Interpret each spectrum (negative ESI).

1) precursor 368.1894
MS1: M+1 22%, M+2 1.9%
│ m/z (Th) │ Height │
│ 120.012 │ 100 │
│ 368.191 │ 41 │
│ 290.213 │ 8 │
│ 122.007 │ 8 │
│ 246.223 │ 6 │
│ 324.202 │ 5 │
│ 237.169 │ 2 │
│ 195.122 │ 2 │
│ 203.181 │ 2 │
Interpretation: Likely formula C19H31NO4S ([M-H]-, ion C19H30NO4S-). It comes off at 197 s.
Possible structures for C19H31NO4S [M-H]- (probability): CC(=CCCC(C)=CCNC(CS)C(=O)O)CCC=C(C)CC(=O)O 0.18; other 0.82
Annotated peaks: 368.191 = C19H30NO4S- precursor; 324.202 = C18H30NO2S- (loss of CO2); 290.213 = C18H28NO2- (loss of CH2O2S); 246.223 = C17H28N-; 122.007 = C6H4NS-; 120.012 = C3H6NO2S-

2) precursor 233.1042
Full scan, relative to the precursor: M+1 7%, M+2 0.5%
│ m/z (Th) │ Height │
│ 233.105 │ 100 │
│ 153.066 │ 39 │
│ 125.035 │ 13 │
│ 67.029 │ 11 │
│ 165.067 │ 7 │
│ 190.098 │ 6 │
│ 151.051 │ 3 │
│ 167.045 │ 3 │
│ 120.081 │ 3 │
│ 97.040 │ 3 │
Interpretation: Tentative: Cyclo(his-pro) (C11H14N4O2, [M-H]-), O=C1NC(Cc2cnc[nH]2)C(=O)N2CCCC12, or a close isomer. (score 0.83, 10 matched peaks). It comes off at 271 s.
Annotated peaks: 233.105 = C11H13N4O2- precursor; 190.098 = C10H12N3O- (loss of HNCO); 165.067 = C8H9N2O2- (loss of C3H4N2); 153.066 = C7H9N2O2- (loss of C4H4N2); 151.051 = C7H7N2O2- (loss of C4H6N2); 125.035 = C5H5N2O2-

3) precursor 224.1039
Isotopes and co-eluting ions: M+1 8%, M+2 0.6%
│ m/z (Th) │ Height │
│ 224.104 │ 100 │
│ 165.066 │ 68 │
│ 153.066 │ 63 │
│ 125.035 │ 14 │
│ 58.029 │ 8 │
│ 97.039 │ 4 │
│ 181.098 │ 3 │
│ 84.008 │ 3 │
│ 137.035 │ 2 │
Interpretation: Likely formula C10H15N3O3 ([M-H]-, ion C10H14N3O3-). Likely class: Carboxylic acids and derivatives. It comes off at 283 s.
Possible structures for C10H15N3O3 [M-H]- (probability): NC(=O)CCC1NC(=O)C2CCCN2C1=O (in silico) 0.17; other 0.83
Annotated peaks: 224.104 = C10H14N3O3- precursor; 181.098 = C9H13N2O2- (loss of HNCO); 165.066 = C8H9N2O2- (loss of C2H5NO); 153.066 = C7H9N2O2- (loss of C3H5NO); 125.035 = C5H5N2O2- (loss of C5H9NO)

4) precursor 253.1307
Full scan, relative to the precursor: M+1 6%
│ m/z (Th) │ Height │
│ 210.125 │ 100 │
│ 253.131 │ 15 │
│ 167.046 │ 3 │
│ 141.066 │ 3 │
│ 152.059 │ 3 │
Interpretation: Likely formula C11H18N4O3 ([M-H]-, ion C11H17N4O3-). It comes off at 297 s.
Possible structures for C11H18N4O3 [M-H]- (probability): NC(=O)NCCCC1NC(=O)C2CCCN2C1=O (in silico) 0.15; NC(=O)CN1CCC(NC(=O)C2CCCN2)C1=O 0.10; other 0.75
Annotated peaks: 253.131 = C11H17N4O3- precursor; 210.125 = C10H16N3O2- (loss of HNCO)

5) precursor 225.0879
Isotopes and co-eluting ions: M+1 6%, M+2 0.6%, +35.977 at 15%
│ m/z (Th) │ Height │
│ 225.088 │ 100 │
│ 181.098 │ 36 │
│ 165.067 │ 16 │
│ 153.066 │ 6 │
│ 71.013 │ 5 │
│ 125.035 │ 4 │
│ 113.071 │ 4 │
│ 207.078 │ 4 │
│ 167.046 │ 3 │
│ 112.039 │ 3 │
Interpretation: The ion is C10H13N2O4-. It comes off at 313 s.
Annotated peaks: 225.088 = C10H13N2O4- precursor; 207.078 = C10H11N2O3- (loss of H2O); 181.098 = C9H13N2O2- (loss of CO2); 167.046 = C7H7N2O3- (loss of C3H6O); 165.067 = C8H9N2O2- (loss of C2H4O2); 153.066 = C7H9N2O2- (loss of C3H4O2); 125.035 = C5H5N2O2-

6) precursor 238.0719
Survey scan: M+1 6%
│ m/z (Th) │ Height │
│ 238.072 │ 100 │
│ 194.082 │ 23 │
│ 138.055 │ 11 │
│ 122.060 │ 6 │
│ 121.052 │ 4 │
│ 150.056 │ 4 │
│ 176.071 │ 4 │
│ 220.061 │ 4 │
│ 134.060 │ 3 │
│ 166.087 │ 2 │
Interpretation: The ion is C11H12NO5-. It comes off at 326 s.
Annotated peaks: 238.072 = C11H12NO5- precursor; 220.061 = C11H10NO4- (loss of H2O); 194.082 = C10H12NO3- (loss of CO2); 176.071 = C10H10NO2- (loss of CH2O3); 166.087 = C9H12NO2- (loss of C2O3); 150.056 = C8H8NO2- (loss of C3H4O3); 138.055 = C7H8NO2-; 121.052 = C7H7NO-•

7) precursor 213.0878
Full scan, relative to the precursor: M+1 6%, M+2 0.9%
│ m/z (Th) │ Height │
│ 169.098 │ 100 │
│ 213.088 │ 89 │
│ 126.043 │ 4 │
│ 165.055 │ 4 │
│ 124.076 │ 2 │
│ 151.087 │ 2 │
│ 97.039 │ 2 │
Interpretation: Likely formula C9H14N2O4 ([M-H]-, ion C9H13N2O4-). It comes off at 328 s.
Possible structures for C9H14N2O4 [M-H]- (probability): Cairomycin A, CC(C)C1NC(=O)C(CC(=O)O)NC1=O 0.36; 3-(5-ethyl-3,6-dioxopiperazin-2-yl)propanoic acid, CCC1NC(=O)C(CCC(=O)O)NC1=O 0.04; CC1NC(=O)C(CCCC(=O)O)NC1=O (in silico) 0.03; other 0.57
Annotated peaks: 213.088 = C9H13N2O4- precursor; 169.098 = C8H13N2O2- (loss of CO2)

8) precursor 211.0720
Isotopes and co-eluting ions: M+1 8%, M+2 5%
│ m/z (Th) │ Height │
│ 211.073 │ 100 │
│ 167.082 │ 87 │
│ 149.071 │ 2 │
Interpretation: Likely formula C9H12N2O4 ([M-H]-, ion C9H11N2O4-). It comes off at 349 s.
Annotated peaks: 211.073 = C9H11N2O4- precursor; 167.082 = C8H11N2O2- (loss of CO2)

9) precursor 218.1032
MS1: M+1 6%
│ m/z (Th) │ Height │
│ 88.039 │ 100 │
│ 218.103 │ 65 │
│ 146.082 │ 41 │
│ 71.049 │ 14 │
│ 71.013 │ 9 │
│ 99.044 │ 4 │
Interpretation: Neutral formula C9H17NO5 ([M-H]-); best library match pantothenic acid, SMILES CC(C)(CO)C(O)C(=O)NCCC(=O)O. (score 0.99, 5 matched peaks). It comes off at 357 s.
Annotated peaks: 218.103 = C9H16NO5- precursor; 146.082 = C6H12NO3- (*NC(=O)C(O)C(C)(C)CO); 99.044 = C5H7O2-

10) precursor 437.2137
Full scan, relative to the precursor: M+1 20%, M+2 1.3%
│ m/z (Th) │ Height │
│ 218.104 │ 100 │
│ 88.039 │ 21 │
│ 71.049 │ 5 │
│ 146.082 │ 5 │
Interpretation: The ion is C18H33N2O10-. Likely class: Organooxygen compounds. It comes off at 381 s.
Annotated peaks: 218.104 = C9H16NO5-; 146.082 = C6H12NO3-; 88.039 = C3H6NO2-

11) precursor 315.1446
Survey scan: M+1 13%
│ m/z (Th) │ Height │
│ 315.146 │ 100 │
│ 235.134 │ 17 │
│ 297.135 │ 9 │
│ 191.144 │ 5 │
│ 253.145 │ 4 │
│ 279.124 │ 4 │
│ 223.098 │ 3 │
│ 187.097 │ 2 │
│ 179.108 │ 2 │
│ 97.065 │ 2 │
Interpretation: Likely formula C15H24O7 ([M-H]-, ion C15H23O7-). It comes off at 381 s.
Annotated peaks: 315.146 = C15H23O7- precursor; 297.135 = C15H21O6- (loss of H2O); 279.124 = C15H19O5- (loss of 2 H2O); 253.145 = C14H21O4- (loss of CH2O3); 235.134 = C14H19O3- (loss of CH4O4); 223.098 = C12H15O4- (loss of C3H8O3); 191.144 = C13H19O-; 187.097 = C9H15O4-; 179.108 = C11H15O2-

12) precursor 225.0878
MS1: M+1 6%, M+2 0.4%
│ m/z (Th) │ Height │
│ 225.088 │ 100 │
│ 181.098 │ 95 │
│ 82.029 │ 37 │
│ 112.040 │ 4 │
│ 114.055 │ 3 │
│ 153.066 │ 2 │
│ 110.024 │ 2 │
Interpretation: [M-H]- of C10H14N2O4: PyroGlu-Pro, O=C1CCC(C(=O)N2CCCC2C(=O)O)N1, or an isomer much like it. Likely class: Carboxylic acids and derivatives. It comes off at 390 s.
Possible structures for C10H14N2O4 [M-H]- (probability): PyroGlu-Pro, O=C1CCC(C(=O)N2CCCC2C(=O)O)N1 0.43; CC1NC(C(=O)N2CCCC2C(=O)O)=CO1 0.05; other 0.52
Annotated peaks: 225.088 = C10H13N2O4- precursor; 181.098 = C9H13N2O2- (loss of CO2); 112.040 = C5H6NO2-

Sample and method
Organism or sample type: Homo sapiens
Instrument: Thermo Q Exactive HF hybrid Orbitrap
Study design: Global polar stool metabolomics in children at high risk of peanut allergy, comparing those who developed peanut allergy with those who stayed tolerant. Stool was sampled in infancy and again in mid-childhood from the same children.
Material: feces
Clinical group: peanut allergic
Time: infancy
This injection: allergic infant: Allergic infant; chromatography: HILIC; SeQuant ZIC-pHILIC (150 x 2.1 mm,5um)
Title: Stool global metabolite levels in peanut allergy (Part 2)
